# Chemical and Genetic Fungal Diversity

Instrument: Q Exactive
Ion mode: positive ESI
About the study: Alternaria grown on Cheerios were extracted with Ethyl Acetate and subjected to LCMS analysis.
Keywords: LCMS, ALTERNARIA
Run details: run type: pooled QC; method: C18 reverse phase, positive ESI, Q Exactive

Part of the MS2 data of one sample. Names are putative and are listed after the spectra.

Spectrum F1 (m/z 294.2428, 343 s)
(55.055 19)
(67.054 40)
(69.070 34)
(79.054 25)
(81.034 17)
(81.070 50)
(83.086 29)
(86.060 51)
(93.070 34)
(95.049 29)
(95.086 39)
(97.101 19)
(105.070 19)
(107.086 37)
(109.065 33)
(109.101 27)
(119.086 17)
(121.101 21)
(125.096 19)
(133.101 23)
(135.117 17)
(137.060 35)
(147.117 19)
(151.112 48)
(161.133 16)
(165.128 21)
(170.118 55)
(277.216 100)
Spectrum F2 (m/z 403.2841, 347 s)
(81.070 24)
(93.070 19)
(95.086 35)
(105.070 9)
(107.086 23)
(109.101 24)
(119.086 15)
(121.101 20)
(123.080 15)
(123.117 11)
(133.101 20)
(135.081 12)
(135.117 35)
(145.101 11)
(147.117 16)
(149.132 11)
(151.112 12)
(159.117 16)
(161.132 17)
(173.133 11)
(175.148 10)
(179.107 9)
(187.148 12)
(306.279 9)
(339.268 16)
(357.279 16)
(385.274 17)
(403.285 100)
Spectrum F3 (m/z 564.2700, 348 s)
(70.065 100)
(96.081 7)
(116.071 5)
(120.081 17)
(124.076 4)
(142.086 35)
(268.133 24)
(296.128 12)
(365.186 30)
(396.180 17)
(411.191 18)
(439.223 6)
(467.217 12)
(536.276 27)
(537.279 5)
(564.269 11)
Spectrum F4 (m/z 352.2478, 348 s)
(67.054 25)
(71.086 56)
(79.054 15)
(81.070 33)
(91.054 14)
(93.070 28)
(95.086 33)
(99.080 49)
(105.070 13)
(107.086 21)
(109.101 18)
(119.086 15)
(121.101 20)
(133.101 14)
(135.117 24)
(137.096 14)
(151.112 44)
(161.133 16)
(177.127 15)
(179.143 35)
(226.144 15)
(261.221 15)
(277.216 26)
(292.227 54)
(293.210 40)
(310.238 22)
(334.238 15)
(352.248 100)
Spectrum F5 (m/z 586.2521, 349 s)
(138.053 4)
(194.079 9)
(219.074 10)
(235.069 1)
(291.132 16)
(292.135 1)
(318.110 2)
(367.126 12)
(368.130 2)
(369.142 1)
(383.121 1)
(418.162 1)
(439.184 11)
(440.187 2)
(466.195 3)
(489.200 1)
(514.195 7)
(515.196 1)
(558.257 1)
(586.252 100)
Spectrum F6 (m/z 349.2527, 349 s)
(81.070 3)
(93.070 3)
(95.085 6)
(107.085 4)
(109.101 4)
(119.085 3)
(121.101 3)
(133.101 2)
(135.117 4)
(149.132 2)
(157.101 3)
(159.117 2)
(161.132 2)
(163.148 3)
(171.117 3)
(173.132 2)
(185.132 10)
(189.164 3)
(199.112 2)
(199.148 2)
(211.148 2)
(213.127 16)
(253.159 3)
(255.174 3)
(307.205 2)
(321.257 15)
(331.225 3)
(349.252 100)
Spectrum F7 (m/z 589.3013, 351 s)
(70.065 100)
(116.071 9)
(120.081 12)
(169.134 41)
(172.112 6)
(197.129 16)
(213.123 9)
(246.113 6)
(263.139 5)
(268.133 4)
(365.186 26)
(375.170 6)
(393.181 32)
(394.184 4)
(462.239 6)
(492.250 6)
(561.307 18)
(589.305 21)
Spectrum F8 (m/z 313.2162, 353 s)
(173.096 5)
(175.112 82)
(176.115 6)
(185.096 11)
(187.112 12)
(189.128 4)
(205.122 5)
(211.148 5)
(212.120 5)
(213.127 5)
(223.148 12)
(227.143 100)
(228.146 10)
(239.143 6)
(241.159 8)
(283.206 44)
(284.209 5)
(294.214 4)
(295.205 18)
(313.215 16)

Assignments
F1 (294.2428): Ion formula C18H32NO2+; adduct and structure open. Confidence 0.99.
Peaks: 277.216: C18H29O2+ (NH3 lost) | 170.118: C9H16NO2+ | 165.128: C11H17O+ | 161.133: C12H17+ | 151.112: C10H15O+ | 147.117: C11H15+ | 137.060: C8H9O2+ | 135.117: C10H15+ | 133.101: C10H13+ | 125.096: C8H13O+ | 119.086: C9H11+ | 109.101: C8H13+ | 109.065: C7H9O+ | 107.086: C8H11+ | 105.070: C8H9+ | 97.101: C7H13+ | 95.086: C7H11+ | 95.049: C6H7O+ | 93.070: C7H9+ | 83.086: C6H11+ | 81.070: C6H9+ | 81.034: C5H5O+ | 79.054: C6H7+ | 69.070: C5H9+ | 67.054: C5H7+ | 55.055: C4H7+
F2 (403.2841): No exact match. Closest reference: Asiatic Acid, CC1CCC2(C(=O)O)CCC3(C)C(=CCC4C5(C)CC(O)C(O)C(C)(CO)C5CCC43C)C2C1C ([M+H-H2O]+ 471.3469), shifted by -68.0626 (-C5H8). 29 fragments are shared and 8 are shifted. Ion formula C25H39O4+. Treat the relationship as a lead only.
Peaks: 403.285: C25H39O4+ precursor | 385.274: C25H37O3+ (H2O lost) | 357.279: C24H37O2+ (CH2O2 lost) | 339.268: C24H35O+ (CH2O2 + H2O lost) | 187.148: C14H19+ | 179.107: C11H15O2+ | 175.148: C13H19+ | 173.133: C13H17+ | 161.132: C12H17+ | 159.117: C12H15+ | 151.112: C10H15O+ | 149.132: C11H17+ | 147.117: C11H15+ | 145.101: C11H13+ | 135.117: C10H15+ | 133.101: C10H13+ | 123.117: C9H15+ | 123.080: C8H11O+ | 119.086: C9H11+ | 109.101: C8H13+ | 107.086: C8H11+ | 105.070: C8H9+ | 95.086: C7H11+ | 93.070: C7H9+ | 81.070: C6H9+
F3 (564.2700): C31H38N3O7+; most likely C31H37N3O7 as [M+H]+. No structure assigned. Class: Peptidomimetics. Confidence 0.99.
Structure candidates for C31H37N3O7 [M+H]+, most likely first: 0.18 CC1NC(=O)C(C(C)C)OC(=O)C(Cc2ccccc2)NC(=O)C(Cc2ccccc2)OC(=O)C2CCCN2C1=O (in silico) | 0.82 something else
Peaks: 564.269: C31H38N3O7+ precursor | 536.276: C30H38N3O6+ (CO lost) | 467.217: C26H31N2O6+ (C5H7NO lost) | 439.223: C25H31N2O5+ | 411.191: C23H27N2O5+ | 396.180: C23H26NO5+ | 365.186: C22H25N2O3+ | 296.128: C18H18NO3+ | 268.133: C17H18NO2+ | 142.086: C7H12NO2+ | 124.076: C7H10NO+ | 120.081: C8H10N+ | 116.071: C5H10NO2+ | 96.081: C6H10N+ | 70.065: C4H8N+
F4 (352.2478): Ion formula C20H34NO4+; adduct and structure open.
Peaks: 352.248: C20H34NO4+ precursor | 334.238: C20H32NO3+ (H2O lost) | 310.238: C18H32NO3+ (C2H2O lost) | 292.227: C18H30NO2+ (C2H4O2 lost) | 277.216: C18H29O2+ (C2H5NO2 lost) | 261.221: C18H29O+ (C2H5NO3 lost) | 226.144: C12H20NO3+ | 179.143: C12H19O+ | 177.127: C12H17O+ | 161.133: C12H17+ | 151.112: C10H15O+ | 137.096: C9H13O+ | 135.117: C10H15+ | 133.101: C10H13+ | 119.086: C9H11+ | 109.101: C8H13+ | 107.086: C8H11+ | 105.070: C8H9+ | 99.080: C6H11O+ | 95.086: C7H11+ | 93.070: C7H9+ | 91.054: C7H7+ | 81.070: C6H9+ | 79.054: C6H7+ | 71.086: C5H11+ | 67.054: C5H7+
F5 (586.2521): C31H37N3NaO7+; most likely C31H37N3O7 as [M+Na]+. No structure assigned. Class: Peptidomimetics.
Structure candidates for C31H37N3O7 [M+Na]+, most likely first: 0.14 CC1NC(=O)C(C(C)C)OC(=O)C(Cc2ccccc2)NC(=O)C(Cc2ccccc2)OC(=O)C2CCCN2C1=O (in silico) | 0.86 something else
Peaks: 586.252: C31H37N3NaO7+ precursor | 558.257: C30H37N3NaO6+ (CO lost) | 514.195: C27H29N3NaO6+ (C4H8O lost) | 489.200: C26H30N2NaO6+ (C5H7NO lost) | 466.195: C23H29N3NaO6+ | 439.184: C22H28N2NaO6+ | 383.121: C18H20N2NaO6+ | 369.142: C18H22N2NaO5+ | 367.126: C18H20N2NaO5+ | 318.110: C18H17NNaO3+ | 291.132: C13H20N2NaO4+ | 235.069: C9H12N2NaO4+ | 219.074: C9H12N2NaO3+ | 194.079: C8H13NNaO3+ | 138.053: C5H9NNaO2+
F6 (349.2527): Ion formula C25H33O+; adduct and structure open.
Peaks: 349.252: C25H33O+ precursor | 321.257: C24H33+ (CO lost) | 307.205: C22H27O+ (C3H6 lost) | 255.174: C18H23O+ (C7H10 lost) | 253.159: C18H21O+ (C7H12 lost) | 213.127: C15H17O+ | 211.148: C16H19+ | 199.148: C15H19+ | 199.112: C14H15O+ | 189.164: C14H21+ | 185.132: C14H17+ | 173.132: C13H17+ | 171.117: C13H15+ | 163.148: C12H19+ | 161.132: C12H17+ | 159.117: C12H15+ | 157.101: C12H13+ | 149.132: C11H17+ | 135.117: C10H15+ | 133.101: C10H13+ | 119.085: C9H11+ | 109.101: C8H13+ | 107.085: C8H11+ | 95.085: C7H11+ | 93.070: C7H9+ | 81.070: C6H9+
F7 (589.3013): C33H41N4O6+; most likely C33H40N4O6 as [M+H]+. No structure assigned. Class: Peptidomimetics. Confidence 1.00.
Structure candidates for C33H40N4O6 [M+H]+, most likely first: 0.21 CC(C)C1NC(=O)C2CCCN2C(=O)C(Cc2ccccc2)NC(=O)C(Cc2ccccc2)OC(=O)C2CCCN2C1=O (in silico) | 0.79 something else
Peaks: 589.305: C33H41N4O6+ precursor | 561.307: C32H41N4O5+ (CO lost) | 492.250: C28H34N3O5+ (C5H7NO lost) | 462.239: C27H32N3O4+ | 393.181: C23H25N2O4+ | 375.170: C23H23N2O3+ | 365.186: C22H25N2O3+ | 268.133: C17H18NO2+ | 263.139: C14H19N2O3+ | 246.113: C14H16NO3+ | 213.123: C10H17N2O3+ | 197.129: C10H17N2O2+ | 172.112: C12H14N+ | 169.134: C9H17N2O+ | 120.081: C8H10N+ | 116.071: C5H10NO2+ | 70.065: C4H8N+
F8 (313.2162): Ion formula C21H29O2+; adduct and structure open. Confidence 1.00.
Peaks: 313.215: C21H29O2+ precursor | 295.205: C21H27O+ (H2O lost) | 283.206: C20H27O+ (CH2O lost) | 241.159: C17H21O+ (C4H8O lost) | 239.143: C17H19O+ (C4H10O lost) | 227.143: C16H19O+ (C5H10O lost) | 223.148: C17H19+ (C4H10O2 lost) | 213.127: C15H17O+ | 211.148: C16H19+ | 205.122: C13H17O2+ | 189.128: C13H17O+ | 187.112: C13H15O+ | 185.096: C13H13O+ | 175.112: C12H15O+ | 173.096: C12H13O+
